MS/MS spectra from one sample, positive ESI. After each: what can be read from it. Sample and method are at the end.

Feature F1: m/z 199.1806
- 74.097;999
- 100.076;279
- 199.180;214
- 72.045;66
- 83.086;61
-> Likely formula C11H22N2O ([M+H]+, ion C11H23N2O+). Class: Organic carbonic acids and derivatives. Estimated probability 0.96. Retention time: 4.8 min.
Peak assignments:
  72.045 C3H6NO+
  74.097 C4H12N+
  83.086 C6H11+
  100.076 C5H10NO+ loss of C6H13N
  199.180 C11H23N2O+ precursor
Possible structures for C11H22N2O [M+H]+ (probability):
  3-cyclohexyl-1,1-diethylurea, CCN(CC)C(=O)NC1CCCCC1, p=20%
  something else, p=80%

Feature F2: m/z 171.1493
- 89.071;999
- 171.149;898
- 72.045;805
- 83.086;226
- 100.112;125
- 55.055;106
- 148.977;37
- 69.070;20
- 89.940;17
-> Likely formula C9H18N2O ([M+H]+, ion C9H19N2O+). Estimated probability 0.90. Retention time: 5.2 min.
Peak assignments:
  55.055 C4H7+
  72.045 C3H6NO+ loss of C6H13N
  83.086 C6H11+ loss of C3H8N2O
  89.071 C3H9N2O+ loss of C6H10
  100.112 C6H14N+ loss of C3H5NO
  171.149 C9H19N2O+ precursor
Possible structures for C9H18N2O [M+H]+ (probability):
  3-Cyclohexyl-1,1-dimethylurea, CN(C)C(=O)NC1CCCCC1, p=28%
  something else, p=72%

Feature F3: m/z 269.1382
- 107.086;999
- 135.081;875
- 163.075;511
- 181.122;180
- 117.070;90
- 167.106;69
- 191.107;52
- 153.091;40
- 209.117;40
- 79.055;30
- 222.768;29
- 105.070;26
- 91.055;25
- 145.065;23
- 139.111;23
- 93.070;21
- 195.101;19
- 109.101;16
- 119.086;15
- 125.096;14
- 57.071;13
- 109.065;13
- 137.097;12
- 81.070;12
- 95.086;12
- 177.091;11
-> The ion is C14H21O5+. Estimated probability 1.00. Retention time: 5.0 min.
Peak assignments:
  107.086 C8H11+
  117.070 C9H9+
  135.081 C9H11O+
  153.091 C9H13O2+
  163.075 C10H11O2+
  167.106 C10H15O2+
  181.122 C11H17O2+ loss of C3H4O3
  191.107 C12H15O2+ loss of C2H6O3

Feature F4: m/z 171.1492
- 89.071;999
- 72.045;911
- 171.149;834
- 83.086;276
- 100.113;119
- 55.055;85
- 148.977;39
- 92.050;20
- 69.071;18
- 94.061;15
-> Likely formula C9H18N2O ([M+H]+, ion C9H19N2O+). Estimated probability 0.90. Retention time: 5.1 min.
Peak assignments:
  55.055 C4H7+
  72.045 C3H6NO+ loss of C6H13N
  83.086 C6H11+ loss of C3H8N2O
  89.071 C3H9N2O+ loss of C6H10
  100.113 C6H14N+ loss of C3H5NO
  171.149 C9H19N2O+ precursor
Possible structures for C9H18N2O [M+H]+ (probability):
  3-Cyclohexyl-1,1-dimethylurea, CN(C)C(=O)NC1CCCCC1, p=28%
  something else, p=72%

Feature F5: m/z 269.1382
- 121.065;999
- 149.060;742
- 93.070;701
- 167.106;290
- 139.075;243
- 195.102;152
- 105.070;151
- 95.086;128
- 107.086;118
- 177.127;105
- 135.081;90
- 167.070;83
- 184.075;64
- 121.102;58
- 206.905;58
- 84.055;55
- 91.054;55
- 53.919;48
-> The ion is C14H21O5+. Estimated probability 0.97. Retention time: 5.1 min.
Peak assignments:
  91.054 C7H7+
  93.070 C7H9+
  95.086 C7H11+
  105.070 C8H9+
  107.086 C8H11+
  121.065 C8H9O+
  121.102 C9H13+
  135.081 C9H11O+
  139.075 C8H11O2+
  149.060 C9H9O2+
  167.070 C9H11O3+
  167.106 C10H15O2+
  177.127 C12H17O+ loss of C2H4O4
  195.102 C11H15O3+ loss of C3H6O2

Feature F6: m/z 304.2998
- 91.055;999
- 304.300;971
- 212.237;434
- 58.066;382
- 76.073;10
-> [M]+ of C21H38N: Benzododecinium, CCCCCCCCCCCC[N+](C)(C)Cc1ccccc1, or an isomer much like it. Class: Benzene and substituted derivatives. Estimated probability 0.97. Retention time: 5.1 min.
Peak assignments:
  58.066 C3H8N+
  91.055 C7H7+
  212.237 C14H30N+ loss of C7H8
  304.300 C21H38N+ precursor
Possible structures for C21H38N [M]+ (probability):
  Benzododecinium, CCCCCCCCCCCC[N+](C)(C)Cc1ccccc1, p=97%
  something else, p=3%

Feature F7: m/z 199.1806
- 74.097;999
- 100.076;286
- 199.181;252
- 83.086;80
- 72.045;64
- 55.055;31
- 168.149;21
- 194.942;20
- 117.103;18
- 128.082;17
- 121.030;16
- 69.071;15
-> Likely formula C11H22N2O ([M+H]+, ion C11H23N2O+). Estimated probability 0.96. Retention time: 5.2 min.
Peak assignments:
  72.045 C3H6NO+
  74.097 C4H12N+
  83.086 C6H11+
  100.076 C5H10NO+ loss of C6H13N
  199.181 C11H23N2O+ precursor
Possible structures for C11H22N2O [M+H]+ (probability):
  3-cyclohexyl-1,1-diethylurea, CCN(CC)C(=O)NC1CCCCC1, p=20%
  something else, p=80%

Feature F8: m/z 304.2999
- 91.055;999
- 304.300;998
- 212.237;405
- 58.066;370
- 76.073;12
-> [M]+ of C21H38N: Benzododecinium, CCCCCCCCCCCC[N+](C)(C)Cc1ccccc1, or an isomer much like it. Class: Benzene and substituted derivatives. Estimated probability 0.97. Retention time: 5.2 min.
Peak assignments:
  58.066 C3H8N+
  91.055 C7H7+
  212.237 C14H30N+ loss of C7H8
  304.300 C21H38N+ precursor
Possible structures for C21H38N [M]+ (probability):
  Benzododecinium, CCCCCCCCCCCC[N+](C)(C)Cc1ccccc1, p=97%
  something else, p=3%

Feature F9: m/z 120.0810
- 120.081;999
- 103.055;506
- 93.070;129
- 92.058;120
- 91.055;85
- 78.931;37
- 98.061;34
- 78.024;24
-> The ion is C8H10N+. Estimated probability 1.00. Retention time: 5.0 min.
Peak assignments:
  91.055 C7H7+ loss of CH3N
  93.070 C7H9+ loss of HCN
  103.055 C8H7+ loss of NH3
  120.081 C8H10N+ precursor

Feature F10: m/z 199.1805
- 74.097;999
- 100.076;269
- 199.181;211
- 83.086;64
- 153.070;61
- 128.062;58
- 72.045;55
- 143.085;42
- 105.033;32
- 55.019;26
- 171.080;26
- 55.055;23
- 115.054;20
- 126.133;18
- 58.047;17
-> Likely formula C11H22N2O ([M+H]+, ion C11H23N2O+). Estimated probability 0.94. Retention time: 5.0 min.
Peak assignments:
  72.045 C3H6NO+
  74.097 C4H12N+
  83.086 C6H11+
  100.076 C5H10NO+ loss of C6H13N
  199.181 C11H23N2O+ precursor
Possible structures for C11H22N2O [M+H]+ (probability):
  3-cyclohexyl-1,1-diethylurea, CCN(CC)C(=O)NC1CCCCC1, p=20%
  something else, p=80%

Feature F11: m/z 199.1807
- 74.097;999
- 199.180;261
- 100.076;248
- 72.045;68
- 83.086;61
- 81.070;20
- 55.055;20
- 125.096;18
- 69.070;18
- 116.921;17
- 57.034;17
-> Likely formula C11H22N2O ([M+H]+, ion C11H23N2O+). Estimated probability 0.96. Retention time: 5.3 min.
Peak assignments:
  72.045 C3H6NO+
  74.097 C4H12N+
  83.086 C6H11+
  100.076 C5H10NO+ loss of C6H13N
  199.180 C11H23N2O+ precursor
Possible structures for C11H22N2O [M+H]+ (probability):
  3-cyclohexyl-1,1-diethylurea, CCN(CC)C(=O)NC1CCCCC1, p=20%
  something else, p=80%

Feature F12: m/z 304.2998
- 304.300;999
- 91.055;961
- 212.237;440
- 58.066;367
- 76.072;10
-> [M]+ of C21H38N: Benzododecinium, CCCCCCCCCCCC[N+](C)(C)Cc1ccccc1, or an isomer much like it. Class: Benzene and substituted derivatives. Estimated probability 0.97. Retention time: 5.1 min.
Peak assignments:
  58.066 C3H8N+
  91.055 C7H7+
  212.237 C14H30N+ loss of C7H8
  304.300 C21H38N+ precursor
Possible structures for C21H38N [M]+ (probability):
  Benzododecinium, CCCCCCCCCCCC[N+](C)(C)Cc1ccccc1, p=97%
  something else, p=3%

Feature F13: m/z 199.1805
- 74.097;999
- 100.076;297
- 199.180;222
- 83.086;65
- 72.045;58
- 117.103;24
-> Likely formula C11H22N2O ([M+H]+, ion C11H23N2O+). Class: Organic carbonic acids and derivatives. Estimated probability 0.96. Retention time: 5.1 min.
Peak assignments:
  72.045 C3H6NO+
  74.097 C4H12N+
  83.086 C6H11+
  100.076 C5H10NO+ loss of C6H13N
  199.180 C11H23N2O+ precursor
Possible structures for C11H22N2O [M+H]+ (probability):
  3-cyclohexyl-1,1-diethylurea, CCN(CC)C(=O)NC1CCCCC1, p=20%
  something else, p=80%

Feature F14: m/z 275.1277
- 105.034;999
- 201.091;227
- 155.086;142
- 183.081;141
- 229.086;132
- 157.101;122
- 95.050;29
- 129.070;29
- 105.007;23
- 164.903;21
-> Likely formula C16H18O4 ([M+H]+, ion C16H19O4+). Estimated probability 0.82. Retention time: 5.1 min.
Peak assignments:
  105.034 C7H5O+
  155.086 C12H11+
  157.101 C12H13+
  183.081 C13H11O+ loss of C3H8O3
  201.091 C13H13O2+ loss of C3H6O2
  229.086 C14H13O3+ loss of C2H6O
Possible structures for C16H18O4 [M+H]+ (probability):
  ethyl 1-benzoyl-2-oxocyclohexane-1-carboxylate, CCOC(=O)C1(C(=O)c2ccccc2)CCCCC1=O, p=30%
  something else, p=70%

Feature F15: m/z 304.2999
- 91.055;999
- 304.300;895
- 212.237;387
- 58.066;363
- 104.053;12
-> [M]+ of C21H38N: Benzododecinium, CCCCCCCCCCCC[N+](C)(C)Cc1ccccc1, or an isomer much like it. Estimated probability 0.97. Retention time: 5.3 min.
Peak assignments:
  58.066 C3H8N+
  91.055 C7H7+
  212.237 C14H30N+ loss of C7H8
  304.300 C21H38N+ precursor
Possible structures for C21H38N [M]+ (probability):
  Benzododecinium, CCCCCCCCCCCC[N+](C)(C)Cc1ccccc1, p=97%
  something else, p=3%

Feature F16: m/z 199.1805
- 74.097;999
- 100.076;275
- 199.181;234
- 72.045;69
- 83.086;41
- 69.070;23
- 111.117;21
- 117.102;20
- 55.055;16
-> Likely formula C11H22N2O ([M+H]+, ion C11H23N2O+). Class: Organic carbonic acids and derivatives. Estimated probability 0.96. Retention time: 5.0 min.
Peak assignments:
  72.045 C3H6NO+
  74.097 C4H12N+
  83.086 C6H11+
  100.076 C5H10NO+ loss of C6H13N
  199.181 C11H23N2O+ precursor
Possible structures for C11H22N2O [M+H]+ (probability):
  3-cyclohexyl-1,1-diethylurea, CCN(CC)C(=O)NC1CCCCC1, p=20%
  something else, p=80%

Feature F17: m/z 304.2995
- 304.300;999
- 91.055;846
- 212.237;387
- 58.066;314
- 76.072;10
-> [M]+ of C21H38N: Benzododecinium, CCCCCCCCCCCC[N+](C)(C)Cc1ccccc1, or an isomer much like it. Estimated probability 0.97. Retention time: 5.0 min.
Peak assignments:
  58.066 C3H8N+
  91.055 C7H7+
  212.237 C14H30N+ loss of C7H8
  304.300 C21H38N+ precursor
Possible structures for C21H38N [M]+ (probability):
  Benzododecinium, CCCCCCCCCCCC[N+](C)(C)Cc1ccccc1, p=97%
  something else, p=3%

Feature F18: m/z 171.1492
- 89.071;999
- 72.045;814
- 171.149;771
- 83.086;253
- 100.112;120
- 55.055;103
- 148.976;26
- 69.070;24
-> Likely formula C9H18N2O ([M+H]+, ion C9H19N2O+). Estimated probability 0.90. Retention time: 4.8 min.
Peak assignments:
  55.055 C4H7+
  72.045 C3H6NO+ loss of C6H13N
  83.086 C6H11+ loss of C3H8N2O
  89.071 C3H9N2O+ loss of C6H10
  100.112 C6H14N+ loss of C3H5NO
  171.149 C9H19N2O+ precursor
Possible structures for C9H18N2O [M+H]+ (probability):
  3-Cyclohexyl-1,1-dimethylurea, CN(C)C(=O)NC1CCCCC1, p=28%
  something else, p=72%

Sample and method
Listed for the study as a whole: Botrytis cinerea, Bacillus subtilis
MS platform: Q Exactive HF
Study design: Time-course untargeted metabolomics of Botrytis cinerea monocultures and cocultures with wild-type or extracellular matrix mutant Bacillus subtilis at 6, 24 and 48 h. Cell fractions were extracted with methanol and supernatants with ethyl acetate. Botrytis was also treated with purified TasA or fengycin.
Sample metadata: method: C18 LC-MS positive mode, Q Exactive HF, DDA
Dataset: Botrytis-Bacillus - Interaction
Repository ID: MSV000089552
